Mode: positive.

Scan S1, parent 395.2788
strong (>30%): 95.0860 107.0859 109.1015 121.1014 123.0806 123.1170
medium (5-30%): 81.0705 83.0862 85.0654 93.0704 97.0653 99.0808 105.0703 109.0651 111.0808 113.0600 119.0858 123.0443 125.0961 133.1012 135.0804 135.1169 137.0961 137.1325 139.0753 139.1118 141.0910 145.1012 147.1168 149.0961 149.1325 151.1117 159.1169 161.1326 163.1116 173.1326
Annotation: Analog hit: MG 18:3 | [M+H]+ | delta +42.0106 | +C2H2O. 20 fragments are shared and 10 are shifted. Ion C23H39O5+, neutral C23H38O5. Treat the relationship as a lead only. Eluted at 625 s.
Annotated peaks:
- 173.1326 C13H17+
- 163.1116 C11H15O+
- 161.1326 C12H17+
- 159.1169 C12H15+
- 151.1117 C10H15O+
- 149.1325 C11H17+
- 147.1168 C11H15+
- 145.1012 C11H13+
- 141.0910 C8H13O2+
- 139.1118 C9H15O+
- 137.1325 C10H17+
- 135.1169 C10H15+
- 125.0961 C8H13O+
- 123.1170 C9H15+
- 119.0858 C9H11+
- 113.0600 C6H9O2+
- 111.0808 C7H11O+
- 109.1015 C8H13+
- 109.0651 C7H9O+
- 107.0859 C8H11+
- 105.0703 C8H9+
- 99.0808 C6H11O+
- 97.0653 C6H9O+
- 95.0860 C7H11+
- 93.0704 C7H9+
- 85.0654 C5H9O+
- 83.0862 C6H11+
- 81.0705 C6H9+

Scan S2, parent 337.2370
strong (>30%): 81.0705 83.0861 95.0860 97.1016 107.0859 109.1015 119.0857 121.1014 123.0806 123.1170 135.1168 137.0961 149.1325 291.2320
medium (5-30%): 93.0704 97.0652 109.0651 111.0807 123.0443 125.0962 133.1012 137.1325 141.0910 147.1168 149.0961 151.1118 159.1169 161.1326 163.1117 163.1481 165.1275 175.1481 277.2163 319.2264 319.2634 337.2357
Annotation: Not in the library, but it fragments like FA 18:3;O offset by +42.0106 = +C2H2O. 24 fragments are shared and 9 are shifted. Likely C20H32O4, observed as [M+H]+. Treat the relationship as a lead only. Eluted at 631 s.
Annotated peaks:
- 337.2357 C20H33O4+ (precursor)
- 277.2163 C18H29O2+ loss of C2H4O2
- 165.1275 C11H17O+
- 163.1117 C11H15O+
- 161.1326 C12H17+
- 159.1169 C12H15+
- 151.1118 C10H15O+
- 149.1325 C11H17+
- 147.1168 C11H15+
- 141.0910 C8H13O2+
- 135.1168 C10H15+
- 125.0962 C8H13O+
- 123.1170 C9H15+
- 123.0443 C7H7O2+
- 119.0857 C9H11+
- 111.0807 C7H11O+
- 109.1015 C8H13+
- 109.0651 C7H9O+
- 107.0859 C8H11+
- 97.1016 C7H13+
- 97.0652 C6H9O+
- 95.0860 C7H11+
- 93.0704 C7H9+
- 83.0861 C6H11+
- 81.0705 C6H9+

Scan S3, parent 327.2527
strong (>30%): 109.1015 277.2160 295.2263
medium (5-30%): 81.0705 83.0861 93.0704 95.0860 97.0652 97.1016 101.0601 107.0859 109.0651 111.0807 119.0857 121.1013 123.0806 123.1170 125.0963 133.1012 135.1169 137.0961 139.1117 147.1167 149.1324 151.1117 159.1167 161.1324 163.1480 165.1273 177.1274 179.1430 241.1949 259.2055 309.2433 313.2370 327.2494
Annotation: Likely formula C19H34O4 ([M+H]+, ion C19H35O4+). Class: Fatty Acyls. (p = 0.94). Eluted at 632 s.
Possible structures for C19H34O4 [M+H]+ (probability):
- methyl 9,12-dioxooctadecanoate, CCCCCCC(=O)CCC(=O)CCCCCCCC(=O)OC, p=22%
- methyl 8,11-dioxooctadecanoate, CCCCCCCC(=O)CCC(=O)CCCCCCC(=O)OC, p=3%
- not listed, p=75%
Annotated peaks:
- 309.2433 C19H33O3+ loss of H2O
- 277.2160 C18H29O2+ loss of CH6O2
- 259.2055 C18H27O+ loss of CH8O3
- 241.1949 C18H25+ loss of CH10O4
- 179.1430 C12H19O+
- 177.1274 C12H17O+
- 165.1273 C11H17O+
- 163.1480 C12H19+
- 161.1324 C12H17+
- 159.1167 C12H15+
- 151.1117 C10H15O+
- 149.1324 C11H17+
- 147.1167 C11H15+
- 139.1117 C9H15O+
- 135.1169 C10H15+
- 125.0963 C8H13O+
- 123.1170 C9H15+
- 119.0857 C9H11+
- 111.0807 C7H11O+
- 109.1015 C8H13+
- 109.0651 C7H9O+
- 107.0859 C8H11+
- 101.0601 C5H9O2+
- 97.1016 C7H13+
- 97.0652 C6H9O+
- 95.0860 C7H11+
- 93.0704 C7H9+
- 83.0861 C6H11+
- 81.0705 C6H9+

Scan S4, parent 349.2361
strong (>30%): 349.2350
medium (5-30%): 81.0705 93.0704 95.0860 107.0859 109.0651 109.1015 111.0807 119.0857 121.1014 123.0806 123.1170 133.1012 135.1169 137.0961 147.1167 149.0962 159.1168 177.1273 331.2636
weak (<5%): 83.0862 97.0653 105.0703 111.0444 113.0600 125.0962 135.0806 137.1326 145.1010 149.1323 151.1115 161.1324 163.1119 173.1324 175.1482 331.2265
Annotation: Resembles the [M+H-H2O]+ spectrum of FA 18:3;O2 (m/z 293.2111); the precursor differs by +C3H4O. 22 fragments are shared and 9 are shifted. Ion formula C21H33O4+. The link is tentative. Eluted at 632 s.
Annotated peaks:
- 349.2350 C21H33O4+ (precursor)
- 177.1273 C12H17O+
- 163.1119 C11H15O+
- 159.1168 C12H15+
- 151.1115 C10H15O+
- 147.1167 C11H15+
- 145.1010 C11H13+
- 135.1169 C10H15+
- 125.0962 C8H13O+
- 123.1170 C9H15+
- 119.0857 C9H11+
- 113.0600 C6H9O2+
- 111.0807 C7H11O+
- 111.0444 C6H7O2+
- 109.1015 C8H13+
- 109.0651 C7H9O+
- 107.0859 C8H11+
- 105.0703 C8H9+
- 97.0653 C6H9O+
- 95.0860 C7H11+
- 93.0704 C7H9+
- 83.0862 C6H11+
- 81.0705 C6H9+

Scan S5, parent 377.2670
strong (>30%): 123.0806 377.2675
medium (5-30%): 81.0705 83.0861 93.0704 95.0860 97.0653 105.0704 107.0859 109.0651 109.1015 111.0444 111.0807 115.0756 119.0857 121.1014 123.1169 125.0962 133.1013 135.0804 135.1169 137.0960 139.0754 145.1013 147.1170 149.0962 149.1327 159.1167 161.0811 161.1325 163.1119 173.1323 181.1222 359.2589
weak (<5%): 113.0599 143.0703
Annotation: Ion formula probably C23H37O4+. (p = 0.76). Eluted at 633 s.
Annotated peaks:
- 377.2675 C23H37O4+ (precursor)
- 359.2589 C23H35O3+ loss of H2O
- 181.1222 C11H17O2+
- 173.1323 C13H17+
- 163.1119 C11H15O+
- 161.1325 C12H17+
- 161.0811 C7H13O4+
- 159.1167 C12H15+
- 149.1327 C11H17+
- 147.1170 C11H15+
- 145.1013 C11H13+
- 143.0703 C7H11O3+
- 139.0754 C8H11O2+
- 135.1169 C10H15+
- 125.0962 C8H13O+
- 123.1169 C9H15+
- 119.0857 C9H11+
- 115.0756 C6H11O2+
- 113.0599 C6H9O2+
- 111.0807 C7H11O+
- 111.0444 C6H7O2+
- 109.1015 C8H13+
- 109.0651 C7H9O+
- 107.0859 C8H11+
- 105.0704 C8H9+
- 97.0653 C6H9O+
- 95.0860 C7H11+
- 93.0704 C7H9+
- 83.0861 C6H11+
- 81.0705 C6H9+

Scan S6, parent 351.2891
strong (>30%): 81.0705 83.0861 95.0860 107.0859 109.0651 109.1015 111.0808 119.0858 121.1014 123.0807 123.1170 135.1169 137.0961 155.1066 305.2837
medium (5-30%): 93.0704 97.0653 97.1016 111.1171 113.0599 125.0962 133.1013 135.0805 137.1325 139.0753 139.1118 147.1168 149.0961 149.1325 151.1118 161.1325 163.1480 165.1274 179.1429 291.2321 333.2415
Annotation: Level 3: related to FA 20:3, with +C2H4O (+44.0262 Da). 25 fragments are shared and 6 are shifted. Likely C22H38O3, observed as [M+H]+. The scaffold is a hypothesis. Eluted at 635 s.
Annotated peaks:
- 179.1429 C12H19O+
- 165.1274 C11H17O+
- 163.1480 C12H19+
- 161.1325 C12H17+
- 155.1066 C9H15O2+
- 151.1118 C10H15O+
- 149.1325 C11H17+
- 147.1168 C11H15+
- 139.1118 C9H15O+
- 137.1325 C10H17+
- 135.1169 C10H15+
- 125.0962 C8H13O+
- 123.1170 C9H15+
- 119.0858 C9H11+
- 111.1171 C8H15+
- 111.0808 C7H11O+
- 109.1015 C8H13+
- 107.0859 C8H11+
- 97.1016 C7H13+
- 97.0653 C6H9O+
- 95.0860 C7H11+
- 93.0704 C7H9+
- 83.0861 C6H11+
- 81.0705 C6H9+

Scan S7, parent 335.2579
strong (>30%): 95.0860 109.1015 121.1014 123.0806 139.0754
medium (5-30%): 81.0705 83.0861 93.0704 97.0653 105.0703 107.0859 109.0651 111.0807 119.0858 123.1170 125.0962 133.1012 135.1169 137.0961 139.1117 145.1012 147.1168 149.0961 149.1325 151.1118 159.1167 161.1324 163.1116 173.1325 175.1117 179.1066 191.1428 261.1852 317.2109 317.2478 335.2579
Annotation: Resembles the [M+H]+ spectrum of FA 18:3 methyl ester (m/z 293.2475); the precursor differs by +C2H2O. (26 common, 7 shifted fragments) Likely C21H34O3, observed as [M+H]+. The formula is firmer than the structure. Eluted at 636 s.
Annotated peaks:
- 335.2579 C21H35O3+ (precursor)
- 191.1428 C13H19O+
- 179.1066 C11H15O2+
- 175.1117 C12H15O+
- 173.1325 C13H17+
- 163.1116 C11H15O+
- 161.1324 C12H17+
- 159.1167 C12H15+
- 151.1118 C10H15O+
- 149.1325 C11H17+
- 147.1168 C11H15+
- 145.1012 C11H13+
- 139.1117 C9H15O+
- 139.0754 C8H11O2+
- 135.1169 C10H15+
- 125.0962 C8H13O+
- 123.1170 C9H15+
- 119.0858 C9H11+
- 111.0807 C7H11O+
- 109.1015 C8H13+
- 109.0651 C7H9O+
- 107.0859 C8H11+
- 105.0703 C8H9+
- 97.0653 C6H9O+
- 95.0860 C7H11+
- 93.0704 C7H9+
- 83.0861 C6H11+
- 81.0705 C6H9+

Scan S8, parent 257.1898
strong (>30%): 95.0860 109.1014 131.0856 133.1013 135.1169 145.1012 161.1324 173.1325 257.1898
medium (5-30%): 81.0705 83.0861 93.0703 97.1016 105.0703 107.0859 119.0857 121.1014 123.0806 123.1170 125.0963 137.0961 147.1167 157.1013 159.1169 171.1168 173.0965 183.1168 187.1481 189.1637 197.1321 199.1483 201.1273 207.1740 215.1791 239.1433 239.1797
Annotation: Composition C18H25O+; not identified further. (p = 1.00). Eluted at 637 s.
Annotated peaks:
- 257.1898 C18H25O+ (precursor)
- 239.1797 C18H23+ loss of H2O
- 215.1791 C16H23+ loss of C2H2O
- 207.1740 C14H23O+ loss of C4H2
- 201.1273 C14H17O+ loss of C4H8
- 199.1483 C15H19+ loss of C3H6O
- 197.1321 C15H17+ loss of C3H8O
- 189.1637 C14H21+ loss of C4H4O
- 187.1481 C14H19+ loss of C4H6O
- 183.1168 C14H15+ loss of C4H10O
- 173.1325 C13H17+ loss of C5H8O
- 173.0965 C12H13O+ loss of C6H12
- 171.1168 C13H15+ loss of C5H10O
- 161.1324 C12H17+ loss of C6H8O
- 159.1169 C12H15+ loss of C6H10O
- 157.1013 C12H13+
- 147.1167 C11H15+
- 145.1012 C11H13+
- 135.1169 C10H15+
- 131.0856 C10H11+
- 125.0963 C8H13O+
- 123.1170 C9H15+
- 119.0857 C9H11+
- 109.1014 C8H13+
- 107.0859 C8H11+
- 105.0703 C8H9+
- 97.1016 C7H13+
- 95.0860 C7H11+
- 93.0703 C7H9+
- 83.0861 C6H11+
- 81.0705 C6H9+

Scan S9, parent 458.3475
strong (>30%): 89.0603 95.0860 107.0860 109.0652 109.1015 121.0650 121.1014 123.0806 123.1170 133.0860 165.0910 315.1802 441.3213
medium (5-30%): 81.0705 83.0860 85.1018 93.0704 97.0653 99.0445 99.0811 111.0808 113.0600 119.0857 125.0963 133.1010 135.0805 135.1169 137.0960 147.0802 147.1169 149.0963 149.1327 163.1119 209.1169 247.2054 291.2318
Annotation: Ion formula probably C25H48NO6+. (p = 0.82). Eluted at 639 s.
Annotated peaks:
- 441.3213 C25H45O6+ loss of NH3
- 315.1802 C16H27O6+
- 247.2054 C17H27O+
- 209.1169 C12H17O3+
- 165.0910 C10H13O2+
- 163.1119 C11H15O+
- 149.1327 C11H17+
- 147.1169 C11H15+
- 147.0802 C10H11O+
- 135.1169 C10H15+
- 125.0963 C8H13O+
- 123.1170 C9H15+
- 121.0650 C8H9O+
- 119.0857 C9H11+
- 113.0600 C6H9O2+
- 111.0808 C7H11O+
- 109.1015 C8H13+
- 109.0652 C7H9O+
- 107.0860 C8H11+
- 99.0811 C6H11O+
- 99.0445 C5H7O2+
- 97.0653 C6H9O+
- 95.0860 C7H11+
- 93.0704 C7H9+
- 85.1018 C6H13+
- 83.0860 C6H11+
- 81.0705 C6H9+

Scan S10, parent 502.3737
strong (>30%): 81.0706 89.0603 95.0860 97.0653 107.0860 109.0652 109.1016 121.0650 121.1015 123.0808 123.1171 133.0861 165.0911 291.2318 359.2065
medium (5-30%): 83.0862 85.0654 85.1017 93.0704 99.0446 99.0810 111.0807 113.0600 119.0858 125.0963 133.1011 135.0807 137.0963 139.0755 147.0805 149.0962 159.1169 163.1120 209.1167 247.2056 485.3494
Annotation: Ion formula probably C27H52NO7+. (p = 0.60). Eluted at 639 s.
Annotated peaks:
- 485.3494 C27H49O7+ loss of NH3
- 359.2065 C18H31O7+
- 247.2056 C17H27O+
- 165.0911 C10H13O2+
- 163.1120 C11H15O+
- 159.1169 C12H15+
- 147.0805 C10H11O+
- 139.0755 C8H11O2+
- 125.0963 C8H13O+
- 123.1171 C9H15+
- 121.0650 C8H9O+
- 119.0858 C9H11+
- 113.0600 C6H9O2+
- 111.0807 C7H11O+
- 109.1016 C8H13+
- 109.0652 C7H9O+
- 107.0860 C8H11+
- 99.0810 C6H11O+
- 99.0446 C5H7O2+
- 97.0653 C6H9O+
- 95.0860 C7H11+
- 93.0704 C7H9+
- 85.1017 C6H13+
- 85.0654 C5H9O+
- 83.0862 C6H11+
- 81.0706 C6H9+

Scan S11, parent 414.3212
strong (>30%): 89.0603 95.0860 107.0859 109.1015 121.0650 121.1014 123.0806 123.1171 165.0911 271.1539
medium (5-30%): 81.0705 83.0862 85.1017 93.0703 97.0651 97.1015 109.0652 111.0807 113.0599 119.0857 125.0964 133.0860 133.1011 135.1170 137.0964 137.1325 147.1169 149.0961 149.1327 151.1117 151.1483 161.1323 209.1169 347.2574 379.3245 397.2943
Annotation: Composition C23H44NO5+; not identified further. (p = 0.98). Eluted at 640 s.
Annotated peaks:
- 271.1539 C14H23O5+
- 209.1169 C12H17O3+
- 165.0911 C10H13O2+
- 161.1323 C12H17+
- 151.1483 C11H19+
- 151.1117 C10H15O+
- 149.1327 C11H17+
- 147.1169 C11H15+
- 137.1325 C10H17+
- 135.1170 C10H15+
- 125.0964 C8H13O+
- 123.1171 C9H15+
- 121.0650 C8H9O+
- 119.0857 C9H11+
- 113.0599 C6H9O2+
- 111.0807 C7H11O+
- 109.1015 C8H13+
- 109.0652 C7H9O+
- 107.0859 C8H11+
- 97.1015 C7H13+
- 97.0651 C6H9O+
- 95.0860 C7H11+
- 93.0703 C7H9+
- 85.1017 C6H13+
- 83.0862 C6H11+
- 81.0705 C6H9+

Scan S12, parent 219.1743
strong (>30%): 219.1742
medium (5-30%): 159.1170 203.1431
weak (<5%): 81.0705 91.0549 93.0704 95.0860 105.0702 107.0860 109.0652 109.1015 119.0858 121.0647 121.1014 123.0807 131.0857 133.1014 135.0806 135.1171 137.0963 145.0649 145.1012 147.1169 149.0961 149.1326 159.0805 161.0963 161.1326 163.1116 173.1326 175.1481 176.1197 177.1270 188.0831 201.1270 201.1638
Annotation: Composition C15H23O+; not identified further. (p = 1.00). Eluted at 640 s.
Annotated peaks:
- 219.1742 C15H23O+ (precursor)
- 203.1431 C14H19O+ loss of CH4
- 201.1638 C15H21+ loss of H2O
- 177.1270 C12H17O+ loss of C3H6
- 175.1481 C13H19+ loss of C2H4O
- 173.1326 C13H17+ loss of C2H6O
- 163.1116 C11H15O+ loss of C4H8
- 161.1326 C12H17+ loss of C3H6O
- 161.0963 C11H13O+ loss of C4H10
- 159.1170 C12H15+ loss of C3H8O
- 149.1326 C11H17+ loss of C4H6O
- 147.1169 C11H15+ loss of C4H8O
- 145.1012 C11H13+ loss of C4H10O
- 135.1171 C10H15+ loss of C5H8O
- 131.0857 C10H11+ loss of C5H12O
- 121.0647 C8H9O+ loss of C7H14
- 119.0858 C9H11+
- 109.1015 C8H13+
- 109.0652 C7H9O+
- 107.0860 C8H11+
- 105.0702 C8H9+
- 95.0860 C7H11+
- 93.0704 C7H9+
- 91.0549 C7H7+
- 81.0705 C6H9+

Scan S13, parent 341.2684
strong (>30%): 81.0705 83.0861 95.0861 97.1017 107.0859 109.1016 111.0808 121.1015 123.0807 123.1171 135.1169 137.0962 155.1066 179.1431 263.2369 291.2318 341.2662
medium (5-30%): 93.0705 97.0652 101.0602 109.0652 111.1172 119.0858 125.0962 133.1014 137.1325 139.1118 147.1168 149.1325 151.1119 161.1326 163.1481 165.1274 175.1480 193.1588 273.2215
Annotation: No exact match. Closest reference: FA 18:2 ethyl ester ([M+H]+ 309.2788), shifted by +31.9898 (+O2). 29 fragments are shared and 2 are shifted. Likely C20H36O4, observed as [M+H]+. The scaffold is a hypothesis. Eluted at 642 s.
Annotated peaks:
- 341.2662 C20H37O4+ (precursor)
- 263.2369 C18H31O+ loss of C2H6O3
- 175.1480 C13H19+
- 165.1274 C11H17O+
- 163.1481 C12H19+
- 161.1326 C12H17+
- 155.1066 C9H15O2+
- 151.1119 C10H15O+
- 149.1325 C11H17+
- 147.1168 C11H15+
- 139.1118 C9H15O+
- 137.1325 C10H17+
- 135.1169 C10H15+
- 125.0962 C8H13O+
- 123.1171 C9H15+
- 119.0858 C9H11+
- 111.1172 C8H15+
- 111.0808 C7H11O+
- 109.1016 C8H13+
- 107.0859 C8H11+
- 97.1017 C7H13+
- 97.0652 C6H9O+
- 95.0861 C7H11+
- 93.0705 C7H9+
- 83.0861 C6H11+
- 81.0705 C6H9+

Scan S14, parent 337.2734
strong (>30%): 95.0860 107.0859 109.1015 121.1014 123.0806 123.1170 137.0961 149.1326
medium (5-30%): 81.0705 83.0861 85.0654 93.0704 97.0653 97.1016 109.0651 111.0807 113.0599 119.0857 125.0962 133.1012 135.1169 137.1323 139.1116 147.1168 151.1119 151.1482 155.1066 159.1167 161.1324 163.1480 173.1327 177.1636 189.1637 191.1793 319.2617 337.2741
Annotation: Composition C21H37O3+; not identified further. (p = 0.98). Eluted at 643 s.
Annotated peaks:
- 337.2741 C21H37O3+ (precursor)
- 191.1793 C14H23+
- 189.1637 C14H21+
- 177.1636 C13H21+
- 173.1327 C13H17+
- 163.1480 C12H19+
- 161.1324 C12H17+
- 159.1167 C12H15+
- 155.1066 C9H15O2+
- 151.1482 C11H19+
- 151.1119 C10H15O+
- 149.1326 C11H17+
- 147.1168 C11H15+
- 139.1116 C9H15O+
- 137.1323 C10H17+
- 135.1169 C10H15+
- 125.0962 C8H13O+
- 123.1170 C9H15+
- 119.0857 C9H11+
- 113.0599 C6H9O2+
- 111.0807 C7H11O+
- 109.1015 C8H13+
- 109.0651 C7H9O+
- 107.0859 C8H11+
- 97.1016 C7H13+
- 97.0653 C6H9O+
- 95.0860 C7H11+
- 93.0704 C7H9+
- 85.0654 C5H9O+
- 83.0861 C6H11+
- 81.0705 C6H9+

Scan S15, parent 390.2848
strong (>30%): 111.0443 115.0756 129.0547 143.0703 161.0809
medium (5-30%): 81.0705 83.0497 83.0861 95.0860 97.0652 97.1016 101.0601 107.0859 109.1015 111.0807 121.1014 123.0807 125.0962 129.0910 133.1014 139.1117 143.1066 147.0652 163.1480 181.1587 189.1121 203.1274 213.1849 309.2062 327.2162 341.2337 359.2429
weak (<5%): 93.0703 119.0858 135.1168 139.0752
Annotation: Likely formula C20H36O6 ([M+NH4]+, ion C20H40NO6+). Class: Fatty Acyls. (p = 0.99). Eluted at 644 s.
Annotated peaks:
- 359.2429 C19H35O6+ loss of CH5N
- 341.2337 C19H33O5+ loss of CH7NO
- 309.2062 C18H29O4+ loss of C2H11NO2
- 213.1849 C13H25O2+
- 189.1121 C9H17O4+
- 181.1587 C12H21O+
- 163.1480 C12H19+
- 161.0809 C7H13O4+
- 147.0652 C6H11O4+
- 143.1066 C8H15O2+
- 143.0703 C7H11O3+
- 139.1117 C9H15O+
- 139.0752 C8H11O2+
- 135.1168 C10H15+
- 129.0910 C7H13O2+
- 129.0547 C6H9O3+
- 125.0962 C8H13O+
- 119.0858 C9H11+
- 115.0756 C6H11O2+
- 111.0807 C7H11O+
- 111.0443 C6H7O2+
- 109.1015 C8H13+
- 107.0859 C8H11+
- 101.0601 C5H9O2+
- 97.1016 C7H13+
- 97.0652 C6H9O+
- 95.0860 C7H11+
- 93.0703 C7H9+
- 83.0861 C6H11+
- 83.0497 C5H7O+
- 81.0705 C6H9+

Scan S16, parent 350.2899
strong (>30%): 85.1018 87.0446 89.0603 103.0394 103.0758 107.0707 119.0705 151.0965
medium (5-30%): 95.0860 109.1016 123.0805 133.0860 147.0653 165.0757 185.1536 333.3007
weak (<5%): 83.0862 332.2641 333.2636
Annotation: Likely formula C18H36O5 ([M+NH4]+, ion C18H40NO5+). (p = 0.98). Eluted at 645 s.
Annotated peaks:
- 333.2636 C18H37O5+ loss of NH3
- 185.1536 C11H21O2+
- 165.0757 C6H13O5+
- 151.0965 C6H15O4+
- 147.0653 C6H11O4+
- 119.0705 C5H11O3+
- 109.1016 C8H13+
- 107.0707 C4H11O3+
- 103.0758 C5H11O2+
- 103.0394 C4H7O3+
- 95.0860 C7H11+
- 87.0446 C4H7O2+
- 85.1018 C6H13+
- 83.0862 C6H11+

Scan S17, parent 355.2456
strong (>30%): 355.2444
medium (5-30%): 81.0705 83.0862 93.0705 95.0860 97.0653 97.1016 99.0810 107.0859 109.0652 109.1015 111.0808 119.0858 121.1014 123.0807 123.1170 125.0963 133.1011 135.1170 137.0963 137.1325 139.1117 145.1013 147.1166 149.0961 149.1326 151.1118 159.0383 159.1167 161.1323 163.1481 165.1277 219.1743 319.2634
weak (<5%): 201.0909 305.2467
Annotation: Likely formula C18H36O5 ([M+Na]+, ion C18H36NaO5+). Another ion of the same compound would help confirm this. (p = 0.92). Eluted at 647 s.
Annotated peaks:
- 355.2444 C18H36NaO5+ (precursor)
- 219.1743 C15H23O+
- 165.1277 C11H17O+
- 163.1481 C12H19+
- 161.1323 C12H17+
- 159.1167 C12H15+
- 151.1118 C10H15O+
- 149.1326 C11H17+
- 147.1166 C11H15+
- 145.1013 C11H13+
- 139.1117 C9H15O+
- 137.1325 C10H17+
- 135.1170 C10H15+
- 125.0963 C8H13O+
- 123.1170 C9H15+
- 119.0858 C9H11+
- 111.0808 C7H11O+
- 109.1015 C8H13+
- 109.0652 C7H9O+
- 107.0859 C8H11+
- 99.0810 C6H11O+
- 97.1016 C7H13+
- 97.0653 C6H9O+
- 95.0860 C7H11+
- 93.0705 C7H9+
- 83.0862 C6H11+
- 81.0705 C6H9+

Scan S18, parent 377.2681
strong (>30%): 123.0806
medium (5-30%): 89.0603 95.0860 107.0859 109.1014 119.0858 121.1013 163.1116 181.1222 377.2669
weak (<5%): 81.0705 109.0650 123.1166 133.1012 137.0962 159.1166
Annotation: Ion formula probably C23H37O4+. (p = 0.76). Eluted at 653 s.
Annotated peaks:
- 377.2669 C23H37O4+ (precursor)
- 181.1222 C11H17O2+
- 163.1116 C11H15O+
- 159.1166 C12H15+
- 123.1166 C9H15+
- 119.0858 C9H11+
- 109.1014 C8H13+
- 109.0650 C7H9O+
- 107.0859 C8H11+
- 95.0860 C7H11+
- 81.0705 C6H9+

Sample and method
Source given for the study: environmental samples
Instrument: Q Exactive
Run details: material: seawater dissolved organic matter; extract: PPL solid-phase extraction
Data set: Environmental Metabolomics from California Redtide April/May 2020
